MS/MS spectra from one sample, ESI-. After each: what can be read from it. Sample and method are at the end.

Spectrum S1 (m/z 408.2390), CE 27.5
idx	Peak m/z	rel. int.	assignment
1	408.239	100	C22H34NO6- (precursor)
2	391.235	2
3	390.228	15	C22H32NO5-
4	372.218	3	C22H30NO4-
5	364.248	4
6	346.239	3	C21H32NO3-
7	320.186	2	C18H26NO4-
8	250.145	2	C14H20NO3-
9	115.040	3	C5H7O3-
10	112.040	2	C5H6NO2-
11	98.037	6
12	95.050	3	C6H7O-
13	89.024	3	C3H5O3-
14	87.045	2	C4H7O2-
15	73.029	8	C3H5O2-
16	71.050	3	C4H7O-
17	71.014	2	C3H3O2-
18	59.014	10	C2H3O2-
-> Composition C22H34NO6-; not identified further. Confidence 1.00.

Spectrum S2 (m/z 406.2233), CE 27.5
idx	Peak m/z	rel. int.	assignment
1	406.224	100	C22H32NO6- (precursor)
2	388.214	9	C22H30NO5-
3	344.223	5	C21H30NO3-
4	326.213	1	C21H28NO2-
5	294.171	1	C16H24NO4-
6	159.118	1	C12H15-
7	147.118	5	C11H15-
8	133.102	2	C10H13-
9	115.040	2	C5H7O3-
10	112.040	3	C5H6NO2-
11	111.045	3	C6H7O2-
12	98.037	3
13	97.030	7	C5H5O2-
14	87.045	1	C4H7O2-
15	86.061	3	C4H8NO-
16	84.045	3	C4H6NO-
17	73.030	3	C3H5O2-
18	69.035	3	C4H5O-
-> Composition C22H32NO6-; not identified further. Confidence 1.00.

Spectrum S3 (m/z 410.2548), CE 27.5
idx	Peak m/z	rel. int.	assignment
1	410.255	100	C22H36NO6- (precursor)
2	408.240	1
3	393.250	1
4	392.244	12	C22H34NO5-
5	348.254	5	C21H34NO3-
6	292.228	3	C18H30NO2-
7	274.217	2	C18H28NO-
8	231.212	1	C17H27-
9	208.171	1	C13H22NO-
10	129.056	4	C6H9O3-
11	112.040	1	C5H6NO2-
12	110.061	1	C6H8NO-
13	98.037	2
14	96.046	1	C5H6NO-
15	87.045	2	C4H7O2-
16	73.029	3	C3H5O2-
17	71.050	2	C4H7O-
18	61.988	1
-> Composition C22H36NO6-; not identified further. Confidence 1.00.

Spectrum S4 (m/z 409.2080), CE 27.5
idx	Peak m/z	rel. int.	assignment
1	307.176	8	C14H27O7-
2	191.056	11	C7H11O6-
3	173.046	11	C7H9O5-
4	93.034	5	C6H5O-
5	71.014	6	C3H3O2-
6	59.014	100	C2H3O2-
-> Ion formula probably C18H33O10-. Confidence 0.68.

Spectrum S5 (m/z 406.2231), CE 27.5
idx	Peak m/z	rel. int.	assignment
1	406.223	100	C22H32NO6- (precursor)
2	388.214	9	C22H30NO5-
3	344.223	4	C21H30NO3-
4	184.097	2	C9H14NO3-
5	166.088	2	C9H12NO2-
6	147.118	2	C11H15-
7	139.077	2	C8H11O2-
8	137.061	5	C8H9O2-
9	121.102	2	C9H13-
10	115.040	3	C5H7O3-
11	111.045	2	C6H7O2-
12	97.029	3	C5H5O2-
13	87.045	2	C4H7O2-
14	73.029	4	C3H5O2-
15	71.050	2	C4H7O-
16	69.035	2	C4H5O-
17	59.014	2	C2H3O2-
18	57.034	1	C3H5O-
-> Composition C22H32NO6-; not identified further. Confidence 1.00.

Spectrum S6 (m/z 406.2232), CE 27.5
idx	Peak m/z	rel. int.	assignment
1	406.223	100	C22H32NO6- (precursor)
2	388.213	11	C22H30NO5-
3	344.223	7	C21H30NO3-
4	147.118	6	C11H15-
5	139.077	1	C8H11O2-
6	133.102	2	C10H13-
7	115.040	3	C5H7O3-
8	112.040	1	C5H6NO2-
9	111.045	3	C6H7O2-
10	110.061	2	C6H8NO-
11	98.037	4
12	97.030	10	C5H5O2-
13	87.045	2	C4H7O2-
14	86.061	5	C4H8NO-
15	84.046	3	C4H6NO-
16	73.030	3	C3H5O2-
17	71.050	2	C4H7O-
18	69.035	3	C4H5O-
-> Composition C22H32NO6-; not identified further. Confidence 1.00.

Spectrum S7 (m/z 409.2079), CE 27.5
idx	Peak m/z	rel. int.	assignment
1	349.187	29	C16H29O8-
2	305.160	5	C14H25O7-
3	295.140	12	C12H23O8-
4	295.104	8	C11H19O9-
5	191.056	4	C7H11O6-
6	179.056	9	C6H11O6-
7	161.045	12	C6H9O5-
8	119.035	12	C4H7O4-
9	113.024	15	C5H5O3-
10	101.024	20	C4H5O3-
11	89.024	29	C3H5O3-
12	85.029	8	C4H5O2-
13	73.029	5	C3H5O2-
14	71.014	30	C3H3O2-
15	59.014	100	C2H3O2-
-> Composition C18H33O10-; not identified further. Confidence 0.99.

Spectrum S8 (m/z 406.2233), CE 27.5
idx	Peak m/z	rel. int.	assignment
1	406.223	100	C22H32NO6- (precursor)
2	388.212	8	C22H30NO5-
3	362.233	3	C21H32NO4-
4	344.223	5	C21H30NO3-
5	332.186	1	C19H26NO4-
6	290.177	1	C17H24NO3-
7	288.197	1	C18H26NO2-
8	184.098	2	C9H14NO3-
9	139.077	2	C8H11O2-
10	137.061	6	C8H9O2-
11	121.102	1	C9H13-
12	115.040	3	C5H7O3-
13	111.045	1	C6H7O2-
14	110.061	2	C6H8NO-
15	97.029	2	C5H5O2-
16	73.029	5	C3H5O2-
17	71.050	2	C4H7O-
18	65.040	2	C5H5-
-> Composition C22H32NO6-; not identified further. Confidence 1.00.

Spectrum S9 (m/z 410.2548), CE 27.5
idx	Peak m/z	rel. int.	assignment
1	410.253	100	C22H36NO6- (precursor)
2	392.243	22
3	366.264	2	C21H36NO4-
4	350.254	5
5	350.190	5
6	348.254	5	C21H34NO3-
7	348.182	2	C19H26NO5-
8	292.229	3	C18H30NO2-
9	242.140	4	C12H20NO4-
10	114.934	5
11	101.025	2	C4H5O3-
12	98.037	4
13	85.066	2	C5H9O-
14	73.029	7	C3H5O2-
15	71.050	2	C4H7O-
16	71.014	4	C3H3O2-
17	61.988	44
18	59.014	11	C2H3O2-
-> Composition C22H36NO6-; not identified further. Confidence 0.99.

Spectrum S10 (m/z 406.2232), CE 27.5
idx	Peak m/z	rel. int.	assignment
1	406.224	100	C22H32NO6- (precursor)
2	388.213	7	C22H30NO5-
3	344.222	6	C21H30NO3-
4	326.212	1	C21H28NO2-
5	161.134	1	C12H17-
6	159.118	2	C12H15-
7	147.118	6	C11H15-
8	115.040	2	C5H7O3-
9	112.041	2	C5H6NO2-
10	111.045	3	C6H7O2-
11	98.037	4
12	97.029	8	C5H5O2-
13	87.045	2	C4H7O2-
14	86.061	5	C4H8NO-
15	84.045	2	C4H6NO-
16	73.029	3	C3H5O2-
17	71.050	2	C4H7O-
18	69.035	3	C4H5O-
-> Composition C22H32NO6-; not identified further. Confidence 1.00.

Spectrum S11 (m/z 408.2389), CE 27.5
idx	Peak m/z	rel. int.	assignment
1	408.239	100	C22H34NO6- (precursor)
2	406.224	1
3	391.229	2
4	390.229	21	C22H32NO5-
5	372.218	1	C22H30NO4-
6	362.234	1	C21H32NO4-
7	346.238	2	C21H32NO3-
8	218.191	1	C15H24N-
9	127.040	4	C6H7O3-
10	115.040	1	C5H7O3-
11	112.040	1	C5H6NO2-
12	98.037	14
13	95.050	1	C6H7O-
14	87.045	2	C4H7O2-
15	83.050	1	C5H7O-
16	73.029	3	C3H5O2-
17	71.050	3	C4H7O-
18	57.034	1	C3H5O-
-> Composition C22H34NO6-; not identified further. Confidence 1.00.

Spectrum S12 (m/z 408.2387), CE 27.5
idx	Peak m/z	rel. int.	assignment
1	408.239	100	C22H34NO6- (precursor)
2	391.233	1
3	390.228	14	C22H32NO5-
4	372.218	2	C22H30NO4-
5	364.250	4	C21H34NO4-
6	346.239	3	C21H32NO3-
7	328.229	1	C21H30NO2-
8	115.040	3	C5H7O3-
9	98.037	6
10	95.050	3	C6H7O-
11	89.024	1	C3H5O3-
12	84.045	2	C4H6NO-
13	82.954	2
14	73.029	8	C3H5O2-
15	71.050	3	C4H7O-
16	61.988	2
17	59.014	2	C2H3O2-
18	57.034	2	C3H5O-
-> Composition C22H34NO6-; not identified further. Confidence 1.00.

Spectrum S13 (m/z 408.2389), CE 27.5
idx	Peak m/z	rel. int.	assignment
1	408.238	100	C22H34NO6- (precursor)
2	391.232	1
3	390.228	17	C22H32NO5-
4	372.218	2	C22H30NO4-
5	362.233	1	C21H32NO4-
6	346.238	2
7	250.145	1	C14H20NO3-
8	218.191	1	C15H24N-
9	191.056	1	C7H11O6-
10	127.040	2	C6H7O3-
11	115.040	2	C5H7O3-
12	98.037	12
13	97.029	1	C5H5O2-
14	95.050	2	C6H7O-
15	87.045	1	C4H7O2-
16	83.050	1	C5H7O-
17	73.029	4	C3H5O2-
18	71.050	3	C4H7O-
-> Composition C22H34NO6-; not identified further. Confidence 1.00.

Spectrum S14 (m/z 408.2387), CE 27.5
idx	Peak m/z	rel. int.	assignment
1	408.239	100	C22H34NO6- (precursor)
2	391.233	1
3	390.228	14	C22H32NO5-
4	372.218	2	C22H30NO4-
5	364.250	4	C21H34NO4-
6	346.239	3	C21H32NO3-
7	328.229	1	C21H30NO2-
8	115.040	3	C5H7O3-
9	98.037	6
10	95.050	3	C6H7O-
11	89.024	1	C3H5O3-
12	84.045	2	C4H6NO-
13	82.954	2
14	73.029	8	C3H5O2-
15	71.050	3	C4H7O-
16	61.988	2
17	59.014	2	C2H3O2-
18	57.034	2	C3H5O-
-> Composition C22H34NO6-; not identified further. Confidence 1.00.

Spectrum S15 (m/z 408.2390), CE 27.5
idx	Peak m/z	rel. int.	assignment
1	408.239	100	C22H34NO6- (precursor)
2	391.232	2
3	390.229	18	C22H32NO5-
4	372.219	2	C22H30NO4-
5	346.239	3	C21H32NO3-
6	191.056	3	C7H11O6-
7	127.040	4	C6H7O3-
8	115.040	2	C5H7O3-
9	101.025	2	C4H5O3-
10	98.037	13
11	97.030	2	C5H5O2-
12	95.050	2	C6H7O-
13	89.024	2	C3H5O3-
14	87.045	2	C4H7O2-
15	73.029	4	C3H5O2-
16	71.050	4	C4H7O-
17	71.014	3	C3H3O2-
18	59.014	8	C2H3O2-
-> Composition C22H34NO6-; not identified further. Confidence 1.00.

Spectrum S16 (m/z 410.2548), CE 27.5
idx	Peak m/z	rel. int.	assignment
1	410.253	100	C22H36NO6- (precursor)
2	392.243	22
3	366.264	2	C21H36NO4-
4	350.254	5
5	350.190	5
6	348.254	5	C21H34NO3-
7	348.182	2	C19H26NO5-
8	292.229	3	C18H30NO2-
9	242.140	4	C12H20NO4-
10	114.934	5
11	101.025	2	C4H5O3-
12	98.037	4
13	85.066	2	C5H9O-
14	73.029	7	C3H5O2-
15	71.050	2	C4H7O-
16	71.014	4	C3H3O2-
17	61.988	44
18	59.014	11	C2H3O2-
-> Composition C22H36NO6-; not identified further. Confidence 0.99.

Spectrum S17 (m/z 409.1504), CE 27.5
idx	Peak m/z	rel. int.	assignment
1	409.151	7	C20H25O9- (precursor)
2	365.160	31	C19H25O7-
3	275.129	8	C16H19O4-
4	203.108	30	C13H15O2-
5	185.097	21	C13H13O-
6	179.056	5	C6H11O6-
7	161.046	18	C6H9O5-
8	119.035	25	C4H7O4-
9	113.024	31	C5H5O3-
10	101.024	48	C4H5O3-
11	89.024	50	C3H5O3-
12	87.009	18	C3H3O3-
13	85.029	22	C4H5O2-
14	83.014	6	C4H3O2-
15	73.029	16	C3H5O2-
16	71.014	76	C3H3O2-
17	61.988	52
18	59.014	100	C2H3O2-
-> Composition C20H25O9-; not identified further. Confidence 1.00.

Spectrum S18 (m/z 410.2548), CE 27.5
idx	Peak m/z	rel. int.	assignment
1	410.254	100	C22H36NO6- (precursor)
2	408.237	1
3	393.248	1
4	392.244	13	C22H34NO5-
5	366.263	1
6	348.254	5	C21H34NO3-
7	292.228	3	C18H30NO2-
8	274.218	1	C18H28NO-
9	231.211	1	C17H27-
10	208.171	1	C13H22NO-
11	112.040	1	C5H6NO2-
12	110.061	1	C6H8NO-
13	98.037	1
14	96.045	1	C5H6NO-
15	87.045	2	C4H7O2-
16	73.029	3	C3H5O2-
17	71.050	1	C4H7O-
18	59.014	1	C2H3O2-
-> Ion C22H36NO6-, likely [M-H]- of C22H37NO6; structure open. Confidence 0.98.

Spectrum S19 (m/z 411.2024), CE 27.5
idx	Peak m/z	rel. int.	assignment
1	161.046	4	C6H9O5-
2	137.097	9	C9H13O-
3	113.024	10	C5H5O3-
4	101.024	27	C4H5O3-
5	89.024	9	C3H5O3-
6	83.014	7	C4H3O2-
7	73.029	34	C3H5O2-
8	71.014	20	C3H3O2-
9	59.014	100	C2H3O2-
-> Ion C21H31O8-, likely [M-H]- of C21H32O8; structure open. Confidence 0.97.
Structure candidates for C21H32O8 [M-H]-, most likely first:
- CC(=O)OCC1OC(OC(C)C=CC2C(C)=CC(=O)CC2(C)C)C(O)C(O)C1O 29%
- CC(=O)OC1C(OC(C)C=CC2C(C)=CC(=O)CC2(C)C)OC(CO)C(O)C1O (in silico) 3%
- not listed 68%

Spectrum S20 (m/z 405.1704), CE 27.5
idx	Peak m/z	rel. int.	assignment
1	405.171	100	C25H25O5- (precursor)
2	387.160	11	C25H23O4-
3	376.165	5
4	375.160	44	C24H23O4-
5	361.181	11	C24H25O3-
6	360.136	10	C23H20O4-•
7	281.119	10	C18H17O3-
8	267.103	8	C17H15O3-
9	239.109	10	C16H15O2-
10	227.107	5
11	226.100	28	C15H14O2-•
12	225.093	10	C15H13O2-
13	135.045	25	C8H7O2-
14	123.045	12	C7H7O2-
15	108.022	12	C6H4O2-•
16	107.051	10	C7H7O-
17	69.903	5
18	61.988	22
-> Composition C25H25O5-; not identified further. Confidence 0.99.

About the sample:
Species named by the depositors: Stemona japonica
Mass spectrometer: Q Exactive
Study: Reference metabolome of Stemona japonica, several tissues, redundant spectra removed
